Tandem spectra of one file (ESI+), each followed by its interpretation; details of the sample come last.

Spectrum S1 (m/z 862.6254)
1) 845.6175	4.7
2) 844.6151	10.0 [C46H86NO12+ (loss of H2O)]
3) 522.5138	3.1
4) 521.5118	18.1
5) 520.5096	56.3 [C34H66NO2+]
6) 504.5111	2.5
7) 503.5010	4.3
8) 502.4991	12.0 [C34H64NO+]
9) 490.5023	4.2 [C33H64NO+]
10) 443.2243	4.2
11) 425.2145	3.0
12) 311.1463	2.9
13) 283.2849	3.4
14) 282.2808	17.3 [C18H36NO+]
15) 269.1378	2.7
16) 265.2719	21.4
17) 264.2693	100.0 [C18H34N+]
18) 256.2690	2.8
19) 255.1196	3.8
20) 253.1063	2.6
21) 252.2693	8.8 [C17H34N+]
22) 237.1095	3.8
23) 197.0792	5.9
24) 193.0834	3.0
25) 184.0738	14.6
26) 181.0845	3.4
27) 137.0578	4.9
28) 123.0426	7.3
Annotation: [M+H]+ of C46H87NO13. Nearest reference: Hex2Cer 18:1;O2/16:0; the fit is partial. Retention time: 10.0 min.

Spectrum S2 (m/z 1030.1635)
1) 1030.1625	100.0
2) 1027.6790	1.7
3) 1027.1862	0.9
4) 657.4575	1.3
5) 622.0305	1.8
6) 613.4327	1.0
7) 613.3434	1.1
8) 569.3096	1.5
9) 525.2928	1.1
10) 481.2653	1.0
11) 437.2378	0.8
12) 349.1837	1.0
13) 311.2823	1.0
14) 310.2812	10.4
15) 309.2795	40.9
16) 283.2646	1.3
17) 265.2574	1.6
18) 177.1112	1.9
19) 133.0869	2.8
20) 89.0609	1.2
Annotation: No annotation. Retention time: 11.2 min.

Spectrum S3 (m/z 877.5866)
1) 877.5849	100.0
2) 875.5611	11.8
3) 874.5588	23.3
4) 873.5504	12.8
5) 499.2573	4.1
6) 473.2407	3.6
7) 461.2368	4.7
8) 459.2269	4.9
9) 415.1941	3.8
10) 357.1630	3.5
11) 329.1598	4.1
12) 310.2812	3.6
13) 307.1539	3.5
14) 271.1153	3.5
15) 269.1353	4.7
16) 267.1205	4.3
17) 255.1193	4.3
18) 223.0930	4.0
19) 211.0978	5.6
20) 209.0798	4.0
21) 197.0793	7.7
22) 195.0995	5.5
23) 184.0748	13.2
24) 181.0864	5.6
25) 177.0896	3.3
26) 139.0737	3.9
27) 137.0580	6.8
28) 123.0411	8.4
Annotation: No confident match or formula. Retention time: 8.8 min.

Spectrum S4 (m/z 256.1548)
1) 256.1545	3.8 [precursor]
2) 197.1196	2.9
3) 179.1077	12.2 [C11H15O2+ (loss of C2H7NO2)]
4) 161.0965	3.2
5) 151.0748	3.0
6) 145.1014	3.0
7) 140.0809	4.2
8) 139.0764	26.1 [C8H11O2+ (loss of C5H11NO2)]
9) 138.0995	9.9
10) 137.0965	100.0 [C9H13O+ (loss of C4H9NO3)]
11) 133.1037	3.1
12) 131.0856	4.2 [C10H11+ (loss of C3H11NO4)]
13) 125.0968	2.7
14) 123.0805	14.4
15) 122.0947	4.3
16) 122.0729	5.9
17) 121.1012	7.0 [C9H13+ (loss of C4H9NO4)]
18) 119.0866	7.6 [C9H11+ (loss of C4H11NO4)]
19) 111.0817	9.7 [C7H11O+ (loss of C6H11NO3)]
20) 109.1014	30.1 [C8H13+ (loss of C5H9NO4)]
21) 107.0856	5.6 [C8H11+ (loss of C5H11NO4)]
22) 107.0505	3.4
23) 98.0604	5.2 [C5H8NO+ (loss of C8H14O3)]
24) 97.0652	11.0 [C6H9O+ (loss of C7H13NO3)]
25) 95.0869	10.7 [C7H11+ (loss of C6H11NO4)]
26) 93.0708	3.4
27) 91.0540	4.4 [C7H7+ (loss of C6H15NO4)]
28) 85.0657	3.1
Annotation: Ion formula C13H22NO4+; adduct and structure open. Retention time: 10.5 min.

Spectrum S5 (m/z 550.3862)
1) 550.3885	21.3 [precursor]
2) 329.1617	5.7
3) 323.1418	5.1
4) 311.1468	5.1
5) 307.1524	6.1
6) 291.1573	5.0
7) 283.1183	5.8
8) 255.1208	7.8
9) 251.1265	6.5
10) 237.1103	12.4
11) 223.0953	5.0
12) 211.0952	6.5
13) 209.0783	5.1
14) 197.0774	9.0
15) 195.1005	7.9
16) 193.0828	6.8
17) 185.0781	5.8
18) 184.0742	100.0 [C5H15NO4P+]
19) 181.0837	9.1
20) 179.0688	7.5
21) 151.0760	7.0 [C9H11O2+]
22) 137.0961	5.0 [C9H13O+]
23) 137.0597	8.0
24) 123.0819	10.1
25) 123.0418	13.1
26) 104.1077	27.4 [C5H14NO+]
27) 97.0655	5.2 [C6H9O+]
28) 95.0498	5.1 [C6H7O+]
Annotation: Level 3: LPC 20:1 | C28H56NO7P | [M+H]+. Double-bond position and branching are not determined. Retention time: 7.8 min.

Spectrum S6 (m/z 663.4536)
1) 663.4504	10.7 [precursor]
2) 609.3965	2.8
3) 608.3945	12.2
4) 607.3898	31.1
5) 553.3320	4.0
6) 552.3315	21.8
7) 551.3286	62.7 [C34H48O4P+ (loss of C8H16)]
8) 497.2725	6.0
9) 496.2705	31.4
10) 495.2669	100.0 [C30H40O4P+ (loss of C12H24)]
11) 440.2084	9.5
12) 439.2045	37.6 [C26H32O4P+]
13) 384.1442	2.9
14) 383.1415	9.8 [C22H24O4P+]
15) 329.1599	3.6
16) 255.1217	2.3
17) 223.0953	2.0
18) 209.0793	2.7
19) 197.0799	2.2
20) 181.0830	2.1
21) 137.0572	2.6
22) 123.0807	2.9
23) 123.0424	3.6
Annotation: Neutral formula C42H63O4P ([M+H]+); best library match Tris(2,4-di-tert-butylphenyl)phosphate, SMILES CC(C)(C)c1ccc(OP(=O)(Oc2ccc(C(C)(C)C)cc2C(C)(C)C)Oc2ccc(C(C)(C)C)cc2C(C)(C)C)c(C(C)(C)C)c1. Retention time: 11.5 min.

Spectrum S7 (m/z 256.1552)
1) 256.1531	5.6 [precursor]
2) 238.1420	4.1
3) 180.1054	4.7
4) 179.1064	18.6
5) 161.0986	8.2
6) 159.1209	5.9
7) 151.1109	6.0
8) 140.0820	6.9
9) 139.0759	33.2 [C8H11O2+ (loss of C5H11NO2)]
10) 138.0965	8.1
11) 137.0968	100.0 [C9H13O+ (loss of C4H9NO3)]
12) 135.0801	4.1
13) 133.1011	4.7 [C10H13+ (loss of C3H9NO4)]
14) 124.0833	9.0
15) 123.0807	21.5
16) 122.1001	6.3
17) 121.1030	6.0 [C9H13+ (loss of C4H9NO4)]
18) 119.0871	9.2 [C9H11+ (loss of C4H11NO4)]
19) 111.0816	5.6 [C7H11O+ (loss of C6H11NO3)]
20) 111.0442	4.9 [C6H7O2+ (loss of C7H15NO2)]
21) 109.1025	27.3 [C8H13+ (loss of C5H9NO4)]
22) 105.0697	9.6 [C8H9+ (loss of C5H13NO4)]
23) 98.0624	6.9
24) 97.0669	12.4
25) 95.0872	20.4 [C7H11+ (loss of C6H11NO4)]
26) 93.0704	4.7 [C7H9+ (loss of C6H13NO4)]
27) 83.0500	5.3 [C5H7O+ (loss of C8H15NO3)]
28) 81.0707	5.2 [C6H9+ (loss of C7H13NO4)]
Annotation: Ion formula C13H22NO4+; adduct and structure open. Retention time: 9.8 min.

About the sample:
Source given for the study: Homo sapiens
Acquired on: maXis
Study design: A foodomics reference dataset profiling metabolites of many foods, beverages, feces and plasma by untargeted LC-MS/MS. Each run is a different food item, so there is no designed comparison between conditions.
Sample: extract: ethanol; method: C18 RP-UHPLC, positive polarity, Bruker maXis Impact
Project: CIAO C18-LC-MS/MS Positive Polarity
Keywords: fecal, plasma, food
Repository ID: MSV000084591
